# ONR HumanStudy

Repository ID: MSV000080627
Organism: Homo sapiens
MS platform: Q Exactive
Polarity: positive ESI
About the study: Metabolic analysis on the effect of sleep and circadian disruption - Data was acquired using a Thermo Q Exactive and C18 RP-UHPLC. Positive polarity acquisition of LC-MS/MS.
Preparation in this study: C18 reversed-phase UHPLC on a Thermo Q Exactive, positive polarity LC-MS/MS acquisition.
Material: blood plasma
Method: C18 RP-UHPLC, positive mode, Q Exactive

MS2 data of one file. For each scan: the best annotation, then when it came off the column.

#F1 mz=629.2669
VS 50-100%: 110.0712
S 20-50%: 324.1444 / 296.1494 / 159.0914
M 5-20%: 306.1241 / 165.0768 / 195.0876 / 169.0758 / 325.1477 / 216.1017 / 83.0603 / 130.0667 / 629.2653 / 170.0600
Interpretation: Likely formula C28H36N8O9 ([M+H]+, ion C28H37N8O9+). Likely class: Polypeptides. RT 0.5 min.
Peaks:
- 629.2653 = precursor
- 216.1017 = C13H14NO2+
- 170.0600 = C11H8NO+
- 169.0758 = C11H9N2+
- 159.0914 = C10H11N2+
- 110.0712 = C5H8N3+
- 83.0603 = C4H7N2+
Candidates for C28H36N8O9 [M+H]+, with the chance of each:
- 18% CC(NC(=O)C(CO)NC(=O)C(CCC(=O)O)NC(=O)C(Cc1c[nH]c2ccccc12)NC(=O)C(N)Cc1cnc[nH]1)C(=O)O (in silico)
- 82% other

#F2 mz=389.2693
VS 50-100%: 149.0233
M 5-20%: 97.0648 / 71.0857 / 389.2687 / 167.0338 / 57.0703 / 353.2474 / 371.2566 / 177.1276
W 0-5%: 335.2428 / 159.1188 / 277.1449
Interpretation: The ion is C24H37O4+. RT 4.5 min.
Peaks:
- 389.2687 = precursor
- 371.2566 = C24H35O3+ (H2O lost)
- 353.2474 = C24H33O2+ (2 H2O lost)
- 177.1276 = C12H17O+
- 167.0338 = C8H7O4+
- 149.0233 = C8H5O3+
- 97.0648 = C6H9O+
- 71.0857 = C5H11+
- 57.0703 = C4H9+

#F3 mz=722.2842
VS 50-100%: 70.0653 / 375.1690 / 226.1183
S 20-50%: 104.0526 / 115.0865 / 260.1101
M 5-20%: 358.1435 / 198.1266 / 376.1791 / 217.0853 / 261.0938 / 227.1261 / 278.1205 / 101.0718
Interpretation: Likely formula C28H47N7O11S2 ([M+H]+, ion C28H48N7O11S2+). Likely class: Polypeptides. RT 2.1 min.
Peaks:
- 226.1183 = C10H16N3O3+
- 198.1266 = C14H16N+
- 115.0865 = C5H11N2O+
- 104.0526 = C4H10NS+
- 101.0718 = C4H9N2O+
- 70.0653 = C4H8N+

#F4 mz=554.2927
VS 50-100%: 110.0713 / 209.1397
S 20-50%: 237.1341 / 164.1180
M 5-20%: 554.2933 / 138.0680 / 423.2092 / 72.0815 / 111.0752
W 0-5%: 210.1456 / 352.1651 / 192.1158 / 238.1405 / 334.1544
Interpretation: Likely formula C24H39N7O8 ([M+H]+, ion C24H40N7O8+). RT 1.0 min.
Peaks:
- 554.2933 = precursor
- 423.2092 = C21H31N2O7+
- 164.1180 = C9H14N3+
- 110.0713 = C5H8N3+
- 72.0815 = C4H10N+

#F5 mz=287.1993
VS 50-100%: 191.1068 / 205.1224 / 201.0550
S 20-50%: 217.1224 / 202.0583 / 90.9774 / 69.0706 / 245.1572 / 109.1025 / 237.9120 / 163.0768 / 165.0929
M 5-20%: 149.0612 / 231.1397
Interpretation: The ion is C19H27O2+. RT 4.5 min.
Peaks:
- 231.1397 = C15H19O2+ (C4H8 lost)
- 217.1224 = C14H17O2+ (C5H10 lost)
- 205.1224 = C13H17O2+ (C6H10 lost)
- 191.1068 = C12H15O2+ (C7H12 lost)
- 109.1025 = C8H13+
- 69.0706 = C5H9+

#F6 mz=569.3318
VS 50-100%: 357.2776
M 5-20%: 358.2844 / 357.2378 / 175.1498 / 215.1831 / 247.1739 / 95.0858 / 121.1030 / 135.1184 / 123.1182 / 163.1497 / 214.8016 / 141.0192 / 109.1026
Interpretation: The ion is C30H49O10+. This ion alone may not settle the call. RT 4.3 min.
Peaks:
- 357.2776 = C24H37O2+
- 141.0192 = C6H5O4+
- 95.0858 = C7H11+

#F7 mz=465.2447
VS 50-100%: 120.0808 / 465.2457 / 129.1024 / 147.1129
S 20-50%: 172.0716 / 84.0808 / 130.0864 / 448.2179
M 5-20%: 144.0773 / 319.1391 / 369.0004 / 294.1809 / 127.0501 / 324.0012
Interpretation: Likely formula C21H32N6O6 ([M+H]+, ion C21H33N6O6+). Likely class: Polypeptides. RT 0.4 min.
Peaks:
- 465.2457 = precursor
- 448.2179 = C21H30N5O6+ (NH3 lost)
- 319.1391 = C15H19N4O4+
- 294.1809 = C15H24N3O3+
- 172.0716 = C6H10N3O3+
- 147.1129 = C6H15N2O2+
- 144.0773 = C5H10N3O2+
- 130.0864 = C6H12NO2+
- 129.1024 = C6H13N2O+
- 127.0501 = C5H7N2O2+
- 120.0808 = C8H10N+
- 84.0808 = C5H10N+
Candidates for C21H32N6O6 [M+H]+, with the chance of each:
- 21% NCCCCC(NC(=O)C(Cc1ccccc1)NC(=O)CNC(=O)C(N)CC(N)=O)C(=O)O (in silico)
- 79% other

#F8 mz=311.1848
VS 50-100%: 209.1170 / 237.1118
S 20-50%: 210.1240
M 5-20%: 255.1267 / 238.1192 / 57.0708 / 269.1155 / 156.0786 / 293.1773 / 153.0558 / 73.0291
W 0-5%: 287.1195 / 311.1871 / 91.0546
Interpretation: Likely formula C17H26O5 ([M+H]+, ion C17H27O5+). RT 4.5 min.
Peaks:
- 311.1871 = precursor
- 237.1118 = C13H17O4+ (C4H10O lost)
- 209.1170 = C12H17O3+
- 153.0558 = C8H9O3+
- 91.0546 = C7H7+
- 73.0291 = C3H5O2+
- 57.0708 = C4H9+

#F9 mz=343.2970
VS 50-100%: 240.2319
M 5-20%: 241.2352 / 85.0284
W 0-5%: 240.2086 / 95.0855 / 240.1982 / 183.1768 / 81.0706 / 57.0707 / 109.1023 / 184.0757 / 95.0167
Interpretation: The ion is C19H39N2O3+. Likely class: Carboxylic acids and derivatives. RT 4.2 min.
Peaks:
- 240.2319 = C15H30NO+
- 85.0284 = C4H5O2+

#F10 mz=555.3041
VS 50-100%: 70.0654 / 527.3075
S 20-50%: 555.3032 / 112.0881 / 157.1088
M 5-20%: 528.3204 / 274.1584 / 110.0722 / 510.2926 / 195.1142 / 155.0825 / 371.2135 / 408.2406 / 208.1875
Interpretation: Likely formula C27H38N8O5 ([M+H]+, ion C27H39N8O5+). RT 2.2 min.
Peaks:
- 555.3032 = precursor
- 527.3075 = C26H39N8O4+ (CO lost)
- 408.2406 = C23H30N5O2+
- 274.1584 = C20H20N+
- 195.1142 = C10H15N2O2+
- 157.1088 = C6H13N4O+
- 155.0825 = C7H11N2O2+
- 110.0722 = C5H8N3+
- 70.0654 = C4H8N+
Candidates, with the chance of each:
- 6% NC(N)=NCCCC(N)C(=O)N1CCCC1C(=O)N1CCCC1C(=O)NCC(=O)NC(Cc1ccccc1)C(=O)O as [M+H-H2O]+
- 6% N=C(N)NCCCC1NC(=O)C2CCCN2C(=O)C(Cc2ccccc2)NC(=O)CNC(=O)C2CCCN2C1=O as [M+H]+ (in silico)
- 3% N=C(N)NCCCC(N)C(=O)N1CCCC1C(=O)N1CCCC1C(=O)NC(Cc1c[nH]c2ccccc12)C(=O)O as [M+H]+ (in silico)
- 85% other

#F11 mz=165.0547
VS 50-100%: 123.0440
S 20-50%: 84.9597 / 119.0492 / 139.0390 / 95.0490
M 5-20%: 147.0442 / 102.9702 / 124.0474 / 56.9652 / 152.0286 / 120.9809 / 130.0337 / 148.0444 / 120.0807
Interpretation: The ion is C9H9O3+. RT 0.4 min.
Peaks:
- 147.0442 = C9H7O2+ (H2O lost)
- 139.0390 = C7H7O3+ (C2H2 lost)
- 123.0440 = C7H7O2+ (C2H2O lost)
- 119.0492 = C8H7O+ (CH2O2 lost)
- 95.0490 = C6H7O+ (C3H2O2 lost)

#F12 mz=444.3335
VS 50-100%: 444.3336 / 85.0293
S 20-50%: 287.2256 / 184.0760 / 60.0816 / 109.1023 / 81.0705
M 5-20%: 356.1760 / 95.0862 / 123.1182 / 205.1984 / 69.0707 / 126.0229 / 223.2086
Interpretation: Fragments are those of a acylcarnitine. Mass fits CAR 17:1;O2, C24H45NO6, as [M+H]+. RT 4.6 min.
Peaks:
- 444.3336 = precursor
- 184.0760 = C12H10NO+
- 109.1023 = C8H13+
- 95.0862 = C7H11+
- 85.0293 = C4H5O2+
- 81.0705 = C6H9+
- 69.0707 = C5H9+
- 60.0816 = C3H10N+

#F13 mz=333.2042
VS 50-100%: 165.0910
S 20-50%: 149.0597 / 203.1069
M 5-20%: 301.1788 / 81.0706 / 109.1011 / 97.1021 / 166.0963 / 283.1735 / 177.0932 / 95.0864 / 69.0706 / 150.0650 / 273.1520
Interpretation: Likely formula C20H28O4 ([M+H]+, ion C20H29O4+). RT 4.9 min.
Peaks:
- 301.1788 = C19H25O3+ (CH4O lost)
- 203.1069 = C13H15O2+
- 165.0910 = C10H13O2+
- 149.0597 = C9H9O2+
- 109.1011 = C8H13+
- 97.1021 = C7H13+
- 95.0864 = C7H11+
- 81.0706 = C6H9+
- 69.0706 = C5H9+

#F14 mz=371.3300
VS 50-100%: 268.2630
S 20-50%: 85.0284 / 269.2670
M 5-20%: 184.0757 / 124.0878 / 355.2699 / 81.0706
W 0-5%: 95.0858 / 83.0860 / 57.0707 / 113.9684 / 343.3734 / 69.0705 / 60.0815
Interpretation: Likely formula C21H43N2O3 ([M]+, ion C21H43N2O3+). RT 4.8 min.
Peaks:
- 268.2630 = C17H34NO+
- 95.0858 = C7H11+
- 85.0284 = C4H5O2+
- 83.0860 = C6H11+
- 81.0706 = C6H9+

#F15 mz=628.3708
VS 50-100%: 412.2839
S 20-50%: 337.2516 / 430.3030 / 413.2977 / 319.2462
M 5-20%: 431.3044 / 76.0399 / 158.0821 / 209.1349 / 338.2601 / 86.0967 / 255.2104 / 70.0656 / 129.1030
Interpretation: Likely formula C32H53NO11 ([M+H]+, ion C32H54NO11+). Likely class: Steroids and steroid derivatives. RT 3.5 min.
Peaks:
- 337.2516 = C24H33O+
- 319.2462 = C17H35O5+
- 255.2104 = C19H27+
- 158.0821 = C7H12NO3+
- 86.0967 = C5H12N+
- 76.0399 = C2H6NO2+
- 70.0656 = C4H8N+
Candidates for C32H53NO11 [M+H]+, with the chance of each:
- 15% CC(CCC(=O)NCC(=O)O)C1CCC2C3C(O)CC4CC(OC5OC(CO)C(O)C(O)C5O)CCC4(C)C3CC(O)C12C (in silico)
- 3% CC(CCC(=O)NCC(=O)O)C1CCC2C3C(OC4OC(CO)C(O)C(O)C4O)CC4CC(O)CCC4(C)C3CC(O)C12C (in silico)
- 82% other

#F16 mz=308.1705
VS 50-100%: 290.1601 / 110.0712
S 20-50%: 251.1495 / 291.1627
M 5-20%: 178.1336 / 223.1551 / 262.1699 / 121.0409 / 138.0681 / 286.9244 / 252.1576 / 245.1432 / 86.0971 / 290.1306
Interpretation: Likely formula C14H21N5O3 ([M+H]+, ion C14H22N5O3+). Likely class: Carboxylic acids and derivatives. RT 1.7 min.
Peaks:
- 290.1601 = C14H20N5O2+ (H2O lost)
- 251.1495 = C12H19N4O2+ (C2H3NO lost)
- 223.1551 = C11H19N4O+ (C3H3NO2 lost)
- 178.1336 = C10H16N3+
- 121.0409 = C6H5N2O+
- 110.0712 = C5H8N3+
- 86.0971 = C5H12N+
Candidates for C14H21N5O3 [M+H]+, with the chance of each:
- 11% CC(C)CC1NC(=O)CNC(=O)C(Cc2cnc[nH]2)NC1=O (in silico)
- 9% CC(C)CC1NC(=O)C(Cc2cnc[nH]2)NC(=O)CNC1=O (in silico)
- 80% other

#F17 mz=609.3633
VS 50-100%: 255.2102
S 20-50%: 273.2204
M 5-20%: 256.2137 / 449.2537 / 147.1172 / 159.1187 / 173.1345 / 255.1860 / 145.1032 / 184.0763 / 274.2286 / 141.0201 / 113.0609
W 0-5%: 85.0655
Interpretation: Likely formula C33H52O10 ([M+H]+, ion C33H53O10+). Likely class: Steroids and steroid derivatives. RT 4.8 min.
Peaks:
- 449.2537 = C25H37O7+
- 273.2204 = C19H29O+
- 255.2102 = C19H27+
- 147.1172 = C11H15+
- 113.0609 = C6H9O2+
- 85.0655 = C5H9O+

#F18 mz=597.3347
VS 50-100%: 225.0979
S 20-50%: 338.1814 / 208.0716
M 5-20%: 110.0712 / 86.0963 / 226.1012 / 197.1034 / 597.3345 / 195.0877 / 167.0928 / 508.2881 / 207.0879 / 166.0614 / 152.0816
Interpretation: Likely formula C26H44N8O8 ([M+H]+, ion C26H45N8O8+). Likely class: Polypeptides. RT 1.7 min.
Peaks:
- 597.3345 = precursor
- 508.2881 = C23H38N7O6+ (C3H7NO2 lost)
- 208.0716 = C9H10N3O3+
- 167.0928 = C7H11N4O+
- 166.0614 = C7H8N3O2+
- 152.0816 = C7H10N3O+
- 110.0712 = C5H8N3+
- 86.0963 = C5H12N+

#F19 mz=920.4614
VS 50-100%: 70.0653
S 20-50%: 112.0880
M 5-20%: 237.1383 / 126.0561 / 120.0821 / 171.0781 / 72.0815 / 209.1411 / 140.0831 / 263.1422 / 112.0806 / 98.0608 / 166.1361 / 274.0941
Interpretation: The ion is C44H62N11O11+. Likely class: Polypeptides. RT 2.4 min.
Peaks:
- 263.1422 = C19H19O+
- 237.1383 = C16H17N2+
- 126.0561 = C6H8NO2+
- 120.0821 = C8H10N+
- 98.0608 = C5H8NO+
- 72.0815 = C4H10N+
- 70.0653 = C4H8N+

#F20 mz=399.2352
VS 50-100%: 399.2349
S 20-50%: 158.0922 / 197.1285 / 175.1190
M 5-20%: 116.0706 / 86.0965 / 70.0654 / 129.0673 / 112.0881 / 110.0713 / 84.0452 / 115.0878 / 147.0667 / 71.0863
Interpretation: Level 3: C17H30N6O5 | [M+H]+ | Pyroglutamylisoleucylarginine or isomer | CCC(C)C(NC(=O)C1CCC(=O)N1)C(=O)NC(CCCN=C(N)N)C(=O)O. Compound class: Organic Polymers / Polypeptides. RT 0.6 min.
Peaks:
- 399.2349 = precursor
- 197.1285 = C10H17N2O2+
- 175.1190 = C6H15N4O2+
- 158.0922 = C6H12N3O2+
- 116.0706 = C5H10NO2+
- 115.0878 = C5H11N2O+
- 110.0713 = C5H8N3+
- 86.0965 = C5H12N+
- 84.0452 = C4H6NO+
- 70.0654 = C4H8N+
